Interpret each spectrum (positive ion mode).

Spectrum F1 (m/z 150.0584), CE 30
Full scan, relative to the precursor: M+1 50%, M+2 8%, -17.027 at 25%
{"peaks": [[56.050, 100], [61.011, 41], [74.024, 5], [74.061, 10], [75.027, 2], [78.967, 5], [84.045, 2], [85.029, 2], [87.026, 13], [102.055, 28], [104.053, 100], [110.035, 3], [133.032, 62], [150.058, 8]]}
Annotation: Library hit: Methionine; C5H11NO2S; [M+H]+; CSCCC(N)C(=O)O. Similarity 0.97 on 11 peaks. Retention 1.4 min.
Annotated peaks: 150.058: C5H12NO2S+ precursor; 133.032: C5H9O2S+; 104.053: C4H10NS+; 102.055: C4H8NO2+; 87.026: C4H7S+; 85.029: C4H5O2+; 84.045: C4H6NO+; 74.061: C3H8NO+; 74.024: C2H4NO2+; 61.011: C2H5S+; 56.050: C3H6N+

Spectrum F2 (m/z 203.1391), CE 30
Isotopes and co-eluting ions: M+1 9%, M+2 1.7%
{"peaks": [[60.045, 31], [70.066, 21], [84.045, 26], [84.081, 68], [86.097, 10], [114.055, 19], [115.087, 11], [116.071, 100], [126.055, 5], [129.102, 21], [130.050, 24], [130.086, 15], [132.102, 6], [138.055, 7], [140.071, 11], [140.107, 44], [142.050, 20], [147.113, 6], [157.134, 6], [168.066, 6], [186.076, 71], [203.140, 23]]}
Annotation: Composition C9H19N2O3+; not identified further. (p = 0.99). Retention 1.3 min.
Annotated peaks: 203.140: C9H19N2O3+ precursor; 157.134: C8H17N2O+; 147.113: C6H15N2O2+; 140.107: C8H14NO+; 140.071: C7H10NO2+; 132.102: C6H14NO2+; 130.086: C6H12NO2+; 130.050: C5H8NO3+; 129.102: C6H13N2O+; 126.055: C6H8NO2+; 116.071: C5H10NO2+; 115.087: C5H11N2O+; 114.055: C5H8NO2+; 86.097: C5H12N+; 84.081: C5H10N+; 84.045: C4H6NO+; 70.066: C4H8N+; 60.045: C2H6NO+

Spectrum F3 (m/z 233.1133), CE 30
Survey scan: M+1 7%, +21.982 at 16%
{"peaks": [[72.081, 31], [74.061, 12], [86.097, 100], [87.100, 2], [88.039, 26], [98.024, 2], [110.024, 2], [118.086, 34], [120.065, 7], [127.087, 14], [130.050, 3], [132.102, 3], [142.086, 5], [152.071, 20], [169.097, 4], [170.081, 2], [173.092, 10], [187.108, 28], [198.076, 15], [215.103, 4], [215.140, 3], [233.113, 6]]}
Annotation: Ion C9H17N2O5+, likely [M+H]+ of C9H16N2O5; structure open. (p = 0.99). Retention 1.5 min.
Ranked candidates for C9H16N2O5 [M+H]+: Aspartyl-Valine, CC(C)C(NC(=O)C(N)CC(=O)O)C(=O)O: 18%; other: 82%
Annotated peaks: 233.113: C9H17N2O5+ precursor; 215.103: C9H15N2O4+; 198.076: C9H12NO4+; 187.108: C8H15N2O3+; 173.092: C7H13N2O3+; 152.071: C8H10NO2+; 142.086: C7H12NO2+; 127.087: C6H11N2O+; 120.065: C4H10NO3+; 118.086: C5H12NO2+; 88.039: C3H6NO2+; 86.097: C5H12N+; 74.061: C3H8NO+; 72.081: C4H10N+

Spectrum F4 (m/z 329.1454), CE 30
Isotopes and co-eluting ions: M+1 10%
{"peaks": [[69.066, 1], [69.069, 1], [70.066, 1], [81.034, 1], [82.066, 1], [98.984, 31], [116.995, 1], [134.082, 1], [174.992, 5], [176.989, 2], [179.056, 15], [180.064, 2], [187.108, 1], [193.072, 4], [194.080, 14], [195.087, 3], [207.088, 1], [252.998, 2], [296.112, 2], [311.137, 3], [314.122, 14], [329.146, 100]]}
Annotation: No confident match or formula. Retention 1.4 min.

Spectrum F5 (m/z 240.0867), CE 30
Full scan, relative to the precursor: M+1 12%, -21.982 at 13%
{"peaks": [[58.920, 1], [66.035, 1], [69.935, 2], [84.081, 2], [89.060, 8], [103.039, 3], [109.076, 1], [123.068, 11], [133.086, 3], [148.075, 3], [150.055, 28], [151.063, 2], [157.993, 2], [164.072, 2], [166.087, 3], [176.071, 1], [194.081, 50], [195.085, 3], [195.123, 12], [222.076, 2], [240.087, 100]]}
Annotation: Ion C11H14NO5+, likely [M+H]+ of C11H13NO5; structure open. (p = 0.94). Retention 1.4 min.
Annotated peaks: 240.087: C11H14NO5+ precursor; 194.081: C10H12NO3+; 166.087: C9H12NO2+; 164.072: C9H10NO2+; 150.055: C8H8NO2+; 148.075: C9H10NO+; 123.068: C7H9NO+•; 103.039: C4H7O3+; 89.060: C4H9O2+

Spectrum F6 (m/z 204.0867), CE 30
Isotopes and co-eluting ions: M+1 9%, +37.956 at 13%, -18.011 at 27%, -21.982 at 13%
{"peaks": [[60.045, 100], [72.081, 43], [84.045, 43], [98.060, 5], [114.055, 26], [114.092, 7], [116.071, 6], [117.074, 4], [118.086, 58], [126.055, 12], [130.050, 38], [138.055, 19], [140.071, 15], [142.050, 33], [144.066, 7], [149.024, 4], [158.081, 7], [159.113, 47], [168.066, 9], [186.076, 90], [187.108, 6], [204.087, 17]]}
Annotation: Composition C8H14NO5+; not identified further. (p = 1.00). Retention 1.4 min.
Annotated peaks: 204.087: C8H14NO5+ precursor; 186.076: C8H12NO4+; 168.066: C8H10NO3+; 158.081: C7H12NO3+; 144.066: C6H10NO3+; 142.050: C6H8NO3+; 140.071: C7H10NO2+; 138.055: C7H8NO2+; 130.050: C5H8NO3+; 126.055: C6H8NO2+; 118.086: C5H12NO2+; 116.071: C5H10NO2+; 114.092: C6H12NO+; 114.055: C5H8NO2+; 98.060: C5H8NO+; 84.045: C4H6NO+; 72.081: C4H10N+; 60.045: C2H6NO+

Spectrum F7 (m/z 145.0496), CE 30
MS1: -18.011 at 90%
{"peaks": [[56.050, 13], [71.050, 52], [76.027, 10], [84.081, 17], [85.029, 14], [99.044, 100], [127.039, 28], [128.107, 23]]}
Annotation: Formula only (level 4): ion C6H9O4+; adduct uncertain. Retention 1.5 min.
Annotated peaks: 127.039: C6H7O3+; 99.044: C5H7O2+; 85.029: C4H5O2+; 71.050: C4H7O+

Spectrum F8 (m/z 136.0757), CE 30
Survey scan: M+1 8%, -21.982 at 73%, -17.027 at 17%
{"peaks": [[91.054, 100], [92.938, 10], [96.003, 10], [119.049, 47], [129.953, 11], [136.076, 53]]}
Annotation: Composition C8H10NO+; not identified further. (p = 1.00). Retention 1.3 min.
Annotated peaks: 136.076: C8H10NO+ precursor; 119.049: C8H7O+; 91.054: C7H7+

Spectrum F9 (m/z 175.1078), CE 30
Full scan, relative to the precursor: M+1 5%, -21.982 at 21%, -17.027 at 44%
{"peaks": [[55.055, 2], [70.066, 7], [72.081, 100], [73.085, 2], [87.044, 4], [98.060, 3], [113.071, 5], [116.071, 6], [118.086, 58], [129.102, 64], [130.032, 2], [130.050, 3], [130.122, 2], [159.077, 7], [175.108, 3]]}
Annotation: Neutral formula C7H14N2O3 ([M+H]+); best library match Gly-Val, SMILES CC(C)C(NC(=O)CN)C(=O)O. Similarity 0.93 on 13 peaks. Retention 1.4 min.
Annotated peaks: 175.108: C7H15N2O3+ precursor; 159.077: C6H11N2O3+; 129.102: C6H13N2O+; 118.086: C5H12NO2+; 116.071: C5H10NO2+; 113.071: C5H9N2O+; 98.060: C5H8NO+; 87.044: C4H7O2+; 72.081: C4H10N+ valine immonium; 70.066: C4H8N+; 55.055: C4H7+

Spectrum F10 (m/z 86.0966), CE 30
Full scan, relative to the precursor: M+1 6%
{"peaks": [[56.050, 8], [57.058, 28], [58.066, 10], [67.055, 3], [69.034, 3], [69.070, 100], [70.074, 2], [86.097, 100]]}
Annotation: Composition C5H12N+; not identified further. (p = 1.00). Retention 1.4 min.
Annotated peaks: 86.097: C5H12N+ precursor; 69.070: C5H9+; 58.066: C3H8N+; 56.050: C3H6N+

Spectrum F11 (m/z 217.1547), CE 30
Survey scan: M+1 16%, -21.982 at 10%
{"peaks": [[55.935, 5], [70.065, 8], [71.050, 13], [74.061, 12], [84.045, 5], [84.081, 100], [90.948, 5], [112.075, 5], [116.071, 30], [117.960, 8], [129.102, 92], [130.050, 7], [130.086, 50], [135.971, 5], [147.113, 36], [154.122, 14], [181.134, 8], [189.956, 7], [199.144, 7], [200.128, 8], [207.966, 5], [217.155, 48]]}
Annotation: Lys-C4:0, C10H20N2O3, [M+H]+, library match (level 2). SMILES CCCC(=O)NC(CCCCN)C(=O)O. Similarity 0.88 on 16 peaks. Retention 1.5 min.
Annotated peaks: 217.155: C10H21N2O3+ precursor; 200.128: C10H18NO3+; 199.144: C10H19N2O2+; 181.134: C10H17N2O+; 154.122: C9H16NO+; 147.113: C6H15N2O2+; 130.086: C6H12NO2+; 129.102: C6H13N2O+; 116.071: C5H10NO2+; 112.075: C6H10NO+; 84.081: C5H10N+; 74.061: C3H8NO+; 71.050: C4H7O+; 70.065: C4H8N+

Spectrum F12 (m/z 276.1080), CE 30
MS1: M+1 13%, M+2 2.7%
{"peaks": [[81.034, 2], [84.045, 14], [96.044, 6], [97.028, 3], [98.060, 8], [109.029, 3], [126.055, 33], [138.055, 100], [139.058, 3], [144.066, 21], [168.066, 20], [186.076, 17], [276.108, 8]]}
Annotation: Composition C11H18NO7+; not identified further. (p = 1.00). Retention 1.4 min.
Annotated peaks: 276.108: C11H18NO7+ precursor; 186.076: C8H12NO4+; 168.066: C8H10NO3+; 144.066: C6H10NO3+; 138.055: C7H8NO2+; 126.055: C6H8NO2+; 98.060: C5H8NO+; 96.044: C5H6NO+; 84.045: C4H6NO+

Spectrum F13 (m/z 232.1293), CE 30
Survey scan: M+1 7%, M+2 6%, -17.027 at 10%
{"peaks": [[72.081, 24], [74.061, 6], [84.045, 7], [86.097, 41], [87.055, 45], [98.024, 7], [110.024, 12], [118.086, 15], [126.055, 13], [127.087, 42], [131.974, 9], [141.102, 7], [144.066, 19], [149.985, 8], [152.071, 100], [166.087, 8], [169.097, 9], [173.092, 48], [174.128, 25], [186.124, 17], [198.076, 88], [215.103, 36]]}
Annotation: Ion C9H18N3O4+, likely [M+H]+ of C9H17N3O4; structure open. Likely class: Carboxylic acids and derivatives. (p = 0.98). Retention 1.4 min.
Ranked candidates for C9H17N3O4 [M+H]+: Asn-Val, CC(C)C(NC(=O)C(N)CC(N)=O)C(=O)O: 32%; other: 68%
Annotated peaks: 215.103: C9H15N2O4+; 186.124: C8H16N3O2+; 173.092: C7H13N2O3+; 169.097: C8H13N2O2+; 152.071: C8H10NO2+; 144.066: C6H10NO3+; 141.102: C7H13N2O+; 127.087: C6H11N2O+; 126.055: C6H8NO2+; 118.086: C5H12NO2+; 110.024: C5H4NO2+; 98.024: C4H4NO2+; 87.055: C3H7N2O+; 86.097: C5H12N+; 84.045: C4H6NO+; 74.061: C3H8NO+; 72.081: C4H10N+

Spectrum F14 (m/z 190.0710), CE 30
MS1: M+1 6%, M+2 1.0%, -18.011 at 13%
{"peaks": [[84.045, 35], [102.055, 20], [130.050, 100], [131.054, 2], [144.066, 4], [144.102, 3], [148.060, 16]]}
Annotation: N-acetyl-dl-glutamic acid, C7H11NO5, [M+H]+, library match (level 2). SMILES CC(=O)NC(CCC(=O)O)C(=O)O. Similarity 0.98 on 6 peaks. Retention 1.3 min.
Annotated peaks: 148.060: C5H10NO4+; 144.066: C6H10NO3+; 130.050: C5H8NO3+; 102.055: C4H8NO2+; 84.045: C4H6NO+

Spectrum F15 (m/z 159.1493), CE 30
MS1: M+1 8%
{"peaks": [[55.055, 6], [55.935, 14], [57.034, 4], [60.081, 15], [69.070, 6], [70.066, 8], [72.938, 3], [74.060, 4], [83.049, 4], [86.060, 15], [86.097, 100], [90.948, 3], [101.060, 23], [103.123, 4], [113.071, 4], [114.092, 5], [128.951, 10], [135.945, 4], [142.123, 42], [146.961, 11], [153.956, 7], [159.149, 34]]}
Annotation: [M+H]+ of C8H18N2O. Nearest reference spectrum C3:0 Cadaverine, CCC(=O)NCCCCCN; the fit is partial, so an isomer is as likely. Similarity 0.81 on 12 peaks. Retention 1.3 min.
Annotated peaks: 159.149: C8H19N2O+ precursor; 142.123: C8H16NO+; 103.123: C5H15N2+; 86.097: C5H12N+; 86.060: C4H8NO+; 83.049: C5H7O+; 74.060: C3H8NO+; 70.066: C4H8N+; 69.070: C5H9+; 60.081: C3H10N+; 57.034: C3H5O+; 55.055: C4H7+

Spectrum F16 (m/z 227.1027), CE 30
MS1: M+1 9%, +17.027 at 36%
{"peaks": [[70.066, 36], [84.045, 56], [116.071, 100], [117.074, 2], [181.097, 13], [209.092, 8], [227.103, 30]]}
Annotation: C10H14N2O4, seen as [M+H]+. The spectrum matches PyroGlu-Pro, O=C1CCC(C(=O)N2CCCC2C(=O)O)N1 (MSI level 2). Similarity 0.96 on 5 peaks. Retention 1.3 min.
Annotated peaks: 227.103: C10H15N2O4+ precursor; 209.092: C10H13N2O3+; 181.097: C9H13N2O2+; 116.071: C5H10NO2+; 84.045: C4H6NO+; 70.066: C4H8N+ pyrrolinium (proline/pyrrolidine immonium)

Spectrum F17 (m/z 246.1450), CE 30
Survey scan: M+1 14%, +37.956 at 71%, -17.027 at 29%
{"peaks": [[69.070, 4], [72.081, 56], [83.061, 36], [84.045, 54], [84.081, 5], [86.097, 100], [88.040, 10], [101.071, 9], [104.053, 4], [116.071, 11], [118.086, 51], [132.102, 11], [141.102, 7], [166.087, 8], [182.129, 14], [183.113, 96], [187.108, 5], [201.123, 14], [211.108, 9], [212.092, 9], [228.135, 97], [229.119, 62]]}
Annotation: Composition C10H20N3O4+; not identified further. Likely class: Carboxylic acids and derivatives. (p = 1.00). Retention 1.4 min.
Annotated peaks: 229.119: C10H17N2O4+; 228.135: C10H18N3O3+; 211.108: C10H15N2O3+; 201.123: C9H17N2O3+; 187.108: C8H15N2O3+; 183.113: C9H15N2O2+; 182.129: C9H16N3O+; 166.087: C9H12NO2+; 141.102: C7H13N2O+; 132.102: C6H14NO2+; 118.086: C5H12NO2+; 116.071: C5H10NO2+; 101.071: C4H9N2O+; 88.040: C3H6NO2+; 86.097: C5H12N+; 84.081: C5H10N+; 84.045: C4H6NO+; 83.061: C4H7N2+; 72.081: C4H10N+; 69.070: C5H9+

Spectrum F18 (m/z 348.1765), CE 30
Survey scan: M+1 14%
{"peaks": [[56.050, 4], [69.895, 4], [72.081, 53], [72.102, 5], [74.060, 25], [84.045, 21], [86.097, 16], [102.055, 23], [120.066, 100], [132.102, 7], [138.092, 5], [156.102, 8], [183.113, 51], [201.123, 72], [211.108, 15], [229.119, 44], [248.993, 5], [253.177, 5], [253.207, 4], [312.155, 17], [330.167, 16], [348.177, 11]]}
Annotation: Ion C14H26N3O7+, likely [M+H]+ of C14H25N3O7; structure open. Likely class: Polypeptides. (p = 1.00). Retention 1.5 min.
Ranked candidates for C14H25N3O7 [M+H]+: Glu-Val-Thr, CC(C)C(NC(=O)C(N)CCC(=O)O)C(=O)NC(C(=O)O)C(C)O: 46%; other: 54%
Annotated peaks: 348.177: C14H26N3O7+ precursor; 330.167: C14H24N3O6+; 312.155: C14H22N3O5+; 229.119: C10H17N2O4+; 211.108: C10H15N2O3+; 201.123: C9H17N2O3+; 183.113: C9H15N2O2+; 156.102: C8H14NO2+; 138.092: C8H12NO+; 132.102: C6H14NO2+; 120.066: C4H10NO3+; 102.055: C4H8NO2+; 86.097: C5H12N+; 84.045: C4H6NO+; 74.060: C3H8NO+; 72.081: C4H10N+; 56.050: C3H6N+

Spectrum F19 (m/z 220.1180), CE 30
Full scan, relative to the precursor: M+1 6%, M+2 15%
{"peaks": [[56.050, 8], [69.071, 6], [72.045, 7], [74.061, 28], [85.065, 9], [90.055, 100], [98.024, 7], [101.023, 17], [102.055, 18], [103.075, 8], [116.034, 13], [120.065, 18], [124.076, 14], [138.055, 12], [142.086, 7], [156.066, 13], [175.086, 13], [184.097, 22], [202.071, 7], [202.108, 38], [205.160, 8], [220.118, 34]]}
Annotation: Level 3: C9H17NO5 | [M+H]+ | pantothenic acid or isomer | CC(C)(CO)C(O)C(=O)NCCC(=O)O. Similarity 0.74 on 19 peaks. Retention 1.4 min.
Annotated peaks: 220.118: C9H18NO5+ precursor; 202.108: C9H16NO4+; 184.097: C9H14NO3+; 142.086: C7H12NO2+; 124.076: C7H10NO+; 116.034: C4H6NO3+; 103.075: C5H11O2+; 98.024: C4H4NO2+; 90.055: C3H8NO2+; 85.065: C5H9O+; 72.045: C3H6NO+; 69.071: C5H9+

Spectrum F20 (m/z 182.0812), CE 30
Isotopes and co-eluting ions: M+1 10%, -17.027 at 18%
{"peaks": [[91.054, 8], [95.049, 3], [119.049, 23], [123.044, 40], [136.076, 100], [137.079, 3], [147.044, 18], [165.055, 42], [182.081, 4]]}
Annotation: [M+H]+ of Tyrosine (C9H11NO3); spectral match. NC(Cc1ccc(O)cc1)C(=O)O. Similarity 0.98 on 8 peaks. Retention 1.4 min.
Annotated peaks: 182.081: C9H12NO3+ precursor; 165.055: C9H9O3+; 147.044: C9H7O2+; 136.076: C8H10NO+; 123.044: C7H7O2+; 119.049: C8H7O+; 95.049: C6H7O+; 91.054: C7H7+

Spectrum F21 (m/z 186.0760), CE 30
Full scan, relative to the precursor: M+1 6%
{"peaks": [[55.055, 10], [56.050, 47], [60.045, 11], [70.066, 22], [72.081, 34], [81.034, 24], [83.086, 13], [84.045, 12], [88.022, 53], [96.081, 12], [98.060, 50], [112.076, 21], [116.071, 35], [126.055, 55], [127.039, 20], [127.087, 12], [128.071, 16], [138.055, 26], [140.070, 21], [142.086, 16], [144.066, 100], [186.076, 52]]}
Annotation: Composition C8H12NO4+; not identified further. (p = 0.99). Retention 1.5 min.
Annotated peaks: 186.076: C8H12NO4+ precursor; 144.066: C6H10NO3+; 142.086: C7H12NO2+; 140.070: C7H10NO2+; 138.055: C7H8NO2+; 128.071: C6H10NO2+; 127.039: C6H7O3+; 126.055: C6H8NO2+; 116.071: C5H10NO2+; 112.076: C6H10NO+; 98.060: C5H8NO+; 96.081: C6H10N+; 84.045: C4H6NO+; 83.086: C6H11+; 81.034: C5H5O+; 72.081: C4H10N+; 70.066: C4H8N+; 60.045: C2H6NO+; 56.050: C3H6N+; 55.055: C4H7+

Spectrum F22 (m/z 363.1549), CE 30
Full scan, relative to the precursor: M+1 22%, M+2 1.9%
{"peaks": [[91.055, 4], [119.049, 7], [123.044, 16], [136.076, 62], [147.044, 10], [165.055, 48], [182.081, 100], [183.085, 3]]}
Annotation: Composition C18H23N2O6+; not identified further. (p = 1.00). Retention 1.3 min.
Annotated peaks: 182.081: C9H12NO3+; 165.055: C9H9O3+; 147.044: C9H7O2+; 136.076: C8H10NO+; 123.044: C7H7O2+; 119.049: C8H7O+

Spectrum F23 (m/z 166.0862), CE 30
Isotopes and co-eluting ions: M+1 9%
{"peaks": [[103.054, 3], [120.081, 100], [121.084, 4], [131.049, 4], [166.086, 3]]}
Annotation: Neutral formula C9H11NO2 ([M+H]+); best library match Phenylalanine, SMILES NC(Cc1ccccc1)C(=O)O. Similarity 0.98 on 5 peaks. Retention 1.5 min.
Annotated peaks: 166.086: C9H12NO2+ precursor; 131.049: C9H7O+; 120.081: C8H10N+; 103.054: C8H7+

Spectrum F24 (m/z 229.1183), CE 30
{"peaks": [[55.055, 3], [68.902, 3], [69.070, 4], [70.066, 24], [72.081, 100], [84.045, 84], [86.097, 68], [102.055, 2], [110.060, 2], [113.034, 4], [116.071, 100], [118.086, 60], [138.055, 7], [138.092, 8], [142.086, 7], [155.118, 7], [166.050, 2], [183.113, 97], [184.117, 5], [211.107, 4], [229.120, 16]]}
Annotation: Composition C10H17N2O4+; not identified further. Possibly formed in the source. (p = 1.00). Retention 1.5 min.
Annotated peaks: 229.120: C10H17N2O4+ precursor; 211.107: C10H15N2O3+; 183.113: C9H15N2O2+; 155.118: C8H15N2O+; 142.086: C7H12NO2+; 138.092: C8H12NO+; 138.055: C7H8NO2+; 118.086: C5H12NO2+; 116.071: C5H10NO2+; 113.034: C4H5N2O2+; 86.097: C5H12N+; 84.045: C4H6NO+; 72.081: C4H10N+; 70.066: C4H8N+; 69.070: C5H9+

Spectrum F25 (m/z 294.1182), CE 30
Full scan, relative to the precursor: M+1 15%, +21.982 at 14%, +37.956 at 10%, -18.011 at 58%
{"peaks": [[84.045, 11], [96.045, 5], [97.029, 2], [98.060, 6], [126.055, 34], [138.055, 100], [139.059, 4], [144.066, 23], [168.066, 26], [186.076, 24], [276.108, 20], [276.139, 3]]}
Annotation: Neutral formula C11H19NO8 ([M+H]+); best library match N-Acetylmuramic Acid, SMILES CC(=O)NC1C(O)OC(CO)C(O)C1OC(C)C(=O)O. Retention 1.4 min.
Annotated peaks: 276.108: C11H18NO7+; 186.076: C8H12NO4+; 168.066: C8H10NO3+; 144.066: C6H10NO3+; 138.055: C7H8NO2+; 126.055: C6H8NO2+; 98.060: C5H8NO+; 97.029: C5H5O2+; 96.045: C5H6NO+; 84.045: C4H6NO+

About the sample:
MS platform: Thermo Scientific Q Exactive Plus
Accession: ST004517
